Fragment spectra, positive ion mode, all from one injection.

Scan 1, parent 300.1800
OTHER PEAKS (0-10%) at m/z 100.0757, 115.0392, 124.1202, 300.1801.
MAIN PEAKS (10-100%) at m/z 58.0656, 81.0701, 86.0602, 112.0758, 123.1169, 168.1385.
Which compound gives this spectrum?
Composition C15H26NO5+; not identified further. Retention time: 3.0 min.
Peaks:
- 58.0656 C3H8N+
- 81.0701 C6H9+
- 86.0602 C4H8NO+
- 100.0757 C5H10NO+
- 112.0758 C6H10NO+
- 115.0392 C5H7O3+
- 123.1169 C9H15+
- 168.1385 C10H18NO+
- 300.1801 precursor

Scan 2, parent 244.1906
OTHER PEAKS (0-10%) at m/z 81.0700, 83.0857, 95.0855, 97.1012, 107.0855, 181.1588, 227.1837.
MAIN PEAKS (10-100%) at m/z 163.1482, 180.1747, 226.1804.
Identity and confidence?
C13H26NO3+; most likely C13H25NO3 as [M+H]+. No structure assigned. Retention time: 3.0 min.
Peaks:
- 81.0700 C6H9+
- 83.0857 C6H11+
- 95.0855 C7H11+
- 97.1012 C7H13+
- 107.0855 C8H11+
- 163.1482 C12H19+
- 180.1747 C12H22N+
- 181.1588 C12H21O+
- 226.1804 C13H24NO2+
Ranked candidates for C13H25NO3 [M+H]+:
- 13-amino-13-oxotridecanoic acid, NC(=O)CCCCCCCCCCCC(=O)O (in silico): 0.21
- something else: 0.79

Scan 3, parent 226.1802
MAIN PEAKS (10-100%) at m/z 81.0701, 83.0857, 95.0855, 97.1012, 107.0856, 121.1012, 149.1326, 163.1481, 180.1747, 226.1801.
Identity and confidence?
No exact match. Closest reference: FA 13:1;O2 ([M+H-H2O]+ 227.1642), shifted by -0.9840 (+HN -O). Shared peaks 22, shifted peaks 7. Ion formula C13H24NO2+. Probably O replaced by NH (such as acid to amide); the site is not known. The formula is firmer than the structure. Possibly an in-source product of scan 2. Retention time: 3.0 min.
Peaks:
- 81.0701 C6H9+
- 83.0857 C6H11+
- 95.0855 C7H11+
- 97.1012 C7H13+
- 107.0856 C8H11+
- 121.1012 C9H13+
- 163.1481 C12H19+
- 180.1747 C12H22N+
- 226.1801 precursor

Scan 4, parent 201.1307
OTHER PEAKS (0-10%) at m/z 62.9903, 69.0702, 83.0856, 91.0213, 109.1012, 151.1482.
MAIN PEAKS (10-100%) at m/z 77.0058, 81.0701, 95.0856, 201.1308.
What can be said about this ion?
Composition C11H21OS+; not identified further. Retention time: 3.1 min.
Peaks:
- 62.9903 CH3OS+
- 69.0702 C5H9+
- 77.0058 C2H5OS+
- 81.0701 C6H9+
- 83.0856 C6H11+
- 91.0213 C3H7OS+
- 95.0856 C7H11+
- 109.1012 C8H13+
- 151.1482 C11H19+
- 201.1308 precursor

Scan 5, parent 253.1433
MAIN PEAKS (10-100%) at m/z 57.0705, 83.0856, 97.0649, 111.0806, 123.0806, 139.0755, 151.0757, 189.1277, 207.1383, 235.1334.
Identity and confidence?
C14H21O4+; most likely C14H20O4 as [M+H]+. No structure assigned. Retention time: 3.1 min.
Peaks:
- 57.0705 C4H9+
- 83.0856 C6H11+
- 97.0649 C6H9O+
- 111.0806 C7H11O+
- 123.0806 C8H11O+
- 139.0755 C8H11O2+
- 151.0757 C9H11O2+
- 189.1277 C13H17O+
- 207.1383 C13H19O2+
- 235.1334 C14H19O3+

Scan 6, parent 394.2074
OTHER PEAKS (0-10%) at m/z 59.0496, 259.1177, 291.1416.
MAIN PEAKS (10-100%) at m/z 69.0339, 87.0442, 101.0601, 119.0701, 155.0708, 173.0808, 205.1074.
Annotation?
C17H32NO9+; most likely C17H28O9 as [M+NH4]+. No structure assigned. Class: Carboxylic acids and derivatives. Retention time: 3.1 min.
Peaks:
- 59.0496 C3H7O+
- 69.0339 C4H5O+
- 87.0442 C4H7O2+
- 101.0601 C5H9O2+
- 119.0701 C5H11O3+
- 155.0708 C8H11O3+
- 173.0808 C8H13O4+
- 205.1074 C9H17O5+
- 259.1177 C12H19O6+
Ranked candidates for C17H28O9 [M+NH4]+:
- COC(=O)CC(C)OC(=O)CC(C)OC(=O)CC(C)OC(=O)CC(C)O (in silico): 0.18
- something else: 0.82

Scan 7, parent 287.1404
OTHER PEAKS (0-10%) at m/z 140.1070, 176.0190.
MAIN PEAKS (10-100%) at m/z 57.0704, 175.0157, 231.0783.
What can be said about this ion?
C14H24O4P+; most likely C14H23O4P as [M+H]+. No structure assigned. Retention time: 3.1 min.
Peaks:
- 57.0704 C4H9+
- 175.0157 C6H8O4P+
- 231.0783 C10H16O4P+
Ranked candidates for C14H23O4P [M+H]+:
- (2,4-ditert-butylphenyl) dihydrogen phosphate, CC(C)(C)c1ccc(OP(=O)(O)O)c(C(C)(C)C)c1: 0.30
- (3,5-ditert-butylphenyl) dihydrogen phosphate, CC(C)(C)c1cc(OP(=O)(O)O)cc(C(C)(C)C)c1: 0.20
- something else: 0.50

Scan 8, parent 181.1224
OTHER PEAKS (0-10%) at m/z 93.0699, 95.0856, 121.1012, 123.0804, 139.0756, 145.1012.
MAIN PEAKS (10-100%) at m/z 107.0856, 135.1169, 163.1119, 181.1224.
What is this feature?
C11H16O2, seen as [M+H]+. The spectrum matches Dihydroactinidiolide, CC1(C)CCCC2(C)OC(=O)C=C12 (MSI level 2). (Organoheterocyclic compounds > Benzofurans). Retention time: 3.2 min.
Peaks:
- 93.0699 C7H9+
- 95.0856 C7H11+
- 107.0856 C8H11+
- 121.1012 C9H13+
- 123.0804 C8H11O+
- 135.1169 C10H15+
- 139.0756 C8H11O2+
- 145.1012 C11H13+
- 163.1119 C11H15O+
- 181.1224 precursor

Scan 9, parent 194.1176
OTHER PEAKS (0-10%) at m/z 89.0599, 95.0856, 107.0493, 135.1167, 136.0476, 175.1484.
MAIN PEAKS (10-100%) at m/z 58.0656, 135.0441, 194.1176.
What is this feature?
Composition C11H16NO2+; not identified further. Retention time: 3.2 min.
Peaks:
- 58.0656 C3H8N+
- 107.0493 C7H7O+
- 135.0441 C8H7O2+
- 194.1176 precursor
Ranked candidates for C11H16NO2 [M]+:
- (4-carboxyphenyl)methyl-trimethylazanium, C[N+](C)(C)Cc1ccc(C(=O)O)cc1: 0.30
- something else: 0.70

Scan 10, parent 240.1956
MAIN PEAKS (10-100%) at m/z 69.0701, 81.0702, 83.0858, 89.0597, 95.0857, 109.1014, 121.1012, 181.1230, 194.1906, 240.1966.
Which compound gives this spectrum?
Composition C14H26NO2+; not identified further. Retention time: 3.3 min.
Peaks:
- 69.0701 C5H9+
- 81.0702 C6H9+
- 83.0858 C6H11+
- 95.0857 C7H11+
- 109.1014 C8H13+
- 121.1012 C9H13+
- 181.1230 C11H17O2+
- 194.1906 C13H24N+
- 240.1966 precursor

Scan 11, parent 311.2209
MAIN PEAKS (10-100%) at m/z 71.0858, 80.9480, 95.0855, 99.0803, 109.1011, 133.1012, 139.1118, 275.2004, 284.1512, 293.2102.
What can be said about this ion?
Composition C18H31O4+; not identified further. Retention time: 3.3 min.
Peaks:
- 71.0858 C5H11+
- 95.0855 C7H11+
- 99.0803 C6H11O+
- 109.1011 C8H13+
- 133.1012 C10H13+
- 139.1118 C9H15O+
- 275.2004 C18H27O2+
- 293.2102 C18H29O3+

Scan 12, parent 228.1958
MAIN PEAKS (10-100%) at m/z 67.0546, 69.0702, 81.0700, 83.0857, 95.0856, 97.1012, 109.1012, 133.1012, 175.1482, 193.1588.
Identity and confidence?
Composition C13H26NO2+; not identified further. Class: Fatty Acyls. Retention time: 3.4 min.
Peaks:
- 67.0546 C5H7+
- 69.0702 C5H9+
- 81.0700 C6H9+
- 83.0857 C6H11+
- 95.0856 C7H11+
- 97.1012 C7H13+
- 109.1012 C8H13+
- 133.1012 C10H13+
- 175.1482 C13H19+
- 193.1588 C13H21O+

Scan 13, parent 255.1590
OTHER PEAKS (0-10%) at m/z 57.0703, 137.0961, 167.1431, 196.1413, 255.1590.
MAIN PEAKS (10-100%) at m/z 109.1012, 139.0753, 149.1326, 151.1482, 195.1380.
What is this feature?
Composition C14H23O4+; not identified further. Retention time: 3.4 min.
Peaks:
- 57.0703 C4H9+
- 109.1012 C8H13+
- 137.0961 C9H13O+
- 139.0753 C8H11O2+
- 149.1326 C11H17+
- 151.1482 C11H19+
- 167.1431 C11H19O+
- 195.1380 C12H19O2+
- 255.1590 precursor

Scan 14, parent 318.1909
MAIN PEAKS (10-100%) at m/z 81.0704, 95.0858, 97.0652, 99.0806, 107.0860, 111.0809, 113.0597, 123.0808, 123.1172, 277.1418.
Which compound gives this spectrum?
C15H28NO6+; most likely C15H24O6 as [M+NH4]+. No structure assigned. Retention time: 3.4 min.
Peaks:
- 81.0704 C6H9+
- 95.0858 C7H11+
- 97.0652 C6H9O+
- 99.0806 C6H11O+
- 107.0860 C8H11+
- 111.0809 C7H11O+
- 113.0597 C6H9O2+
- 123.0808 C8H11O+
- 123.1172 C9H15+

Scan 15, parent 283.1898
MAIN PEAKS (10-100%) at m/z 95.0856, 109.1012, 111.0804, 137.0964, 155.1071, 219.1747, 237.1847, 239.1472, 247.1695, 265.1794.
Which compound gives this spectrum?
Composition C16H27O4+; not identified further. Retention time: 3.4 min.
Peaks:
- 95.0856 C7H11+
- 109.1012 C8H13+
- 111.0804 C7H11O+
- 137.0964 C9H13O+
- 155.1071 C9H15O2+
- 219.1747 C15H23O+
- 237.1847 C15H25O2+
- 247.1695 C16H23O2+
- 265.1794 C16H25O3+

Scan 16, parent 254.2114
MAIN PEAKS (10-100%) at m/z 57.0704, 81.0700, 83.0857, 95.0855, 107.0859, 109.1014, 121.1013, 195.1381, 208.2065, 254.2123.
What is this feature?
Composition C15H28NO2+; not identified further. Retention time: 3.5 min.
Peaks:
- 57.0704 C4H9+
- 81.0700 C6H9+
- 83.0857 C6H11+
- 95.0855 C7H11+
- 107.0859 C8H11+
- 109.1014 C8H13+
- 121.1013 C9H13+
- 195.1381 C12H19O2+
- 208.2065 C14H26N+
- 254.2123 precursor

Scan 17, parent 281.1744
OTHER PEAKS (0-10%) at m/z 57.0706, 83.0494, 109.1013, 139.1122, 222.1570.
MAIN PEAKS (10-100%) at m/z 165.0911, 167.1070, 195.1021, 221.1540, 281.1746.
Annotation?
C16H25O4+; most likely C16H24O4 as [M+H]+. No structure assigned. Retention time: 3.5 min.
Peaks:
- 57.0706 C4H9+
- 83.0494 C5H7O+
- 109.1013 C8H13+
- 139.1122 C9H15O+
- 165.0911 C10H13O2+
- 167.1070 C10H15O2+
- 195.1021 C11H15O3+
- 221.1540 C14H21O2+
- 281.1746 precursor

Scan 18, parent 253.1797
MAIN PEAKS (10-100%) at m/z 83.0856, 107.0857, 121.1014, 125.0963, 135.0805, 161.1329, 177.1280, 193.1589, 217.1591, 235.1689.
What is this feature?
Composition C15H25O3+; not identified further. Retention time: 3.5 min.
Peaks:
- 83.0856 C6H11+
- 107.0857 C8H11+
- 121.1014 C9H13+
- 125.0963 C8H13O+
- 135.0805 C9H11O+
- 161.1329 C12H17+
- 177.1280 C12H17O+
- 193.1589 C13H21O+
- 217.1591 C15H21O+
- 235.1689 C15H23O2+

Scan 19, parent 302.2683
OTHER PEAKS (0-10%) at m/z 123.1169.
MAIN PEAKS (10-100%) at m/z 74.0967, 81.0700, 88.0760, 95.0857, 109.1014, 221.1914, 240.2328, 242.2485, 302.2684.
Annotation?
Composition C17H36NO3+; not identified further. Retention time: 3.5 min.
Peaks:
- 74.0967 C4H12N+
- 81.0700 C6H9+
- 88.0760 C4H10NO+
- 95.0857 C7H11+
- 109.1014 C8H13+
- 123.1169 C9H15+
- 221.1914 C15H25O+
- 240.2328 C15H30NO+
- 242.2485 C15H32NO+
- 302.2684 precursor

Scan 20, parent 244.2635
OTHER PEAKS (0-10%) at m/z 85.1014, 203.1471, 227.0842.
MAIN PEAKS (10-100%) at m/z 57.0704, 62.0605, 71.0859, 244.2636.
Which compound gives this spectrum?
Composition C15H34NO+; not identified further. Retention time: 3.6 min.
Peaks:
- 57.0704 C4H9+
- 62.0605 C2H8NO+
- 71.0859 C5H11+
- 85.1014 C6H13+
- 244.2636 precursor

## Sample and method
Source given for the study: environmental samples
Mass spectrometer: Q Exactive
Preparation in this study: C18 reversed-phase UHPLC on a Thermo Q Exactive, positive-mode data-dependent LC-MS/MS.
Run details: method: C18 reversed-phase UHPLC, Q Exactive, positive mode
Study: EMP 500 Metabolomics
MassIVE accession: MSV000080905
